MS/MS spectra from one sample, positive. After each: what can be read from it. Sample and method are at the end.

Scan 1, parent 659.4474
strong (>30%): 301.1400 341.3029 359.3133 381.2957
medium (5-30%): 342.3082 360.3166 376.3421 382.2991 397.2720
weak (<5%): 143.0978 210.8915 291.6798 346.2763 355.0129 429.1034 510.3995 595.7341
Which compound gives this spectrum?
Not annotated. Retention time: 12.3 min.

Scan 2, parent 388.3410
strong (>30%): 101.0599 [C5H9O2+] 111.0441 [C6H7O2+] 129.0543 [C6H9O3+]
medium (5-30%): 57.0706 [C4H9+] 83.0495 [C5H7O+] 113.9410 147.0648 [C6H11O4+] 268.1798 373.4007
Annotation?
The ion is C22H46NO4+. (p = 0.99). Retention time: 12.5 min.

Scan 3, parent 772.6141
strong (>30%): 89.0600 184.0727 [C5H15NO4P+]
medium (5-30%): 57.0705 [C4H9+] 85.1015 [C6H13+] 133.0856 185.0765
weak (<5%): 71.0860 86.0966 244.7219 248.9492 415.9583 460.6792
Which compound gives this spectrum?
[M+H]+ of PC O-36:2, C44H86NO7P (rule-based lipid annotation). Retention time: 12.8 min.

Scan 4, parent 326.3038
strong (>30%): 67.0548 [C5H7+] 69.0703 [C5H9+] 81.0702 [C6H9+] 83.0859 [C6H11+] 93.0703 [C7H9+] 95.0857 [C7H11+] 97.1014 [C7H13+] 98.9844 109.1011 [C8H13+] 119.0857 [C9H11+] 121.1012 [C9H13+] 123.1170 [C9H15+] 133.1012 [C10H13+] 147.1166 [C11H15+] 149.1325 [C11H17+] 161.1321 [C12H17+] 245.2256 [C18H29+] 263.2371 [C18H31O+]
What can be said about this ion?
The ion is C20H40NO2+. (p = 1.00). Retention time: 12.8 min.

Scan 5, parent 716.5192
strong (>30%): 67.0548 [C5H7+] 81.0703 [C6H9+] 83.0860 [C6H11+] 95.0858 [C7H11+] 109.1013 [C8H13+] 575.5030 [C37H67O4+]
medium (5-30%): 57.0705 [C4H9+] 69.0704 [C5H9+] 71.0860 [C5H11+] 93.0703 [C7H9+] 97.1014 [C7H13+] 107.0856 [C8H11+] 121.1011 [C9H13+] 123.1169 [C9H15+] 133.1011 [C10H13+] 263.2366 [C18H31O+] 306.2790 [C20H36NO+] 313.2734 [C19H37O3+]
What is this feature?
PE 34:2, C39H74NO8P, [M+H]+; phosphatidylethanolamine by its class-specific fragments. Retention time: 14.2 min.

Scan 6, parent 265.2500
strong (>30%): 69.0704 [C5H9+] 81.0703 [C6H9+] 83.0859 [C6H11+] 95.0859 [C7H11+] 109.1014 [C8H13+] 121.1015 [C9H13+] 135.1166 [C10H15+] 247.2413 [C18H31+] 265.2518 [C18H33O+ (precursor)]
medium (5-30%): 55.0548 [C4H7+] 57.0707 [C4H9+] 93.0703 [C7H9+] 97.1013 [C7H13+] 107.0855 [C8H11+] 111.0807 [C7H11O+] 149.1325 [C11H17+] 151.1482 [C11H19+] 163.1482 [C12H19+]
What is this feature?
Lipid FA 18:1 (C18H34O2, [M+H-H2O]+), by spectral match. Retention time: 12.3 min.

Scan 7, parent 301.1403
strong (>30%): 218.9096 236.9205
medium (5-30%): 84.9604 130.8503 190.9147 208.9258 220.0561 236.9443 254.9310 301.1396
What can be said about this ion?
Not annotated. Retention time: 14.2 min.

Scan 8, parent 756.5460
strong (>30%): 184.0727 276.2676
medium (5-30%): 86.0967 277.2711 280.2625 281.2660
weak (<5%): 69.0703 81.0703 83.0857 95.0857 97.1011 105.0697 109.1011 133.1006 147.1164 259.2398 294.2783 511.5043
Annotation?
No annotation. Retention time: 11.9 min.

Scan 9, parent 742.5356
strong (>30%): 67.0548 [C5H7+] 69.0704 [C5H9+] 81.0702 [C6H9+] 83.0858 [C6H11+] 95.0857 [C7H11+] 109.1011 [C8H13+] 121.1010 [C9H13+] 135.1164 [C10H15+]
medium (5-30%): 79.0546 [C6H7+] 93.0701 [C7H9+] 97.1014 [C7H13+] 107.0856 [C8H11+] 123.1167 [C9H15+] 149.1323 [C11H17+] 163.1480 [C12H19+] 263.2368 [C18H31O+] 265.2516 [C18H33O+] 601.5160 [C39H69O4+]
Which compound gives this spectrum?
C41H77NO8P+; most likely C41H76NO8P as [M+H]+. No structure assigned. Class: Glycerophospholipids. (p = 0.96). Retention time: 14.1 min.

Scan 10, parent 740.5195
strong (>30%): 67.0549 [C5H7+] 81.0703 [C6H9+] 95.0857 [C7H11+] 109.1014 [C8H13+]
medium (5-30%): 79.0546 [C6H7+] 83.0859 [C6H11+] 91.0548 [C7H7+] 93.0702 [C7H9+] 105.0702 [C8H9+] 107.0859 [C8H11+] 121.1015 [C9H13+] 133.1013 [C10H13+] 135.1168 [C10H15+] 175.1473 [C13H19+] 245.2250 [C18H29+] 306.2806 399.6996 599.4979
What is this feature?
The ion is C41H75NO8P+. (p = 0.99). Retention time: 11.7 min.

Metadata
Organisms in the study include: Bacteria, Fungi
Instrument: Q Exactive Plus
Preparation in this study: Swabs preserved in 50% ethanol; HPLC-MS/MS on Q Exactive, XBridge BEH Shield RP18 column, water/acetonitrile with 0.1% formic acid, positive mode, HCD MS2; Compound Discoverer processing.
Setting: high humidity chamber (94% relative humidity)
Material: building material coupon swab
Dataset: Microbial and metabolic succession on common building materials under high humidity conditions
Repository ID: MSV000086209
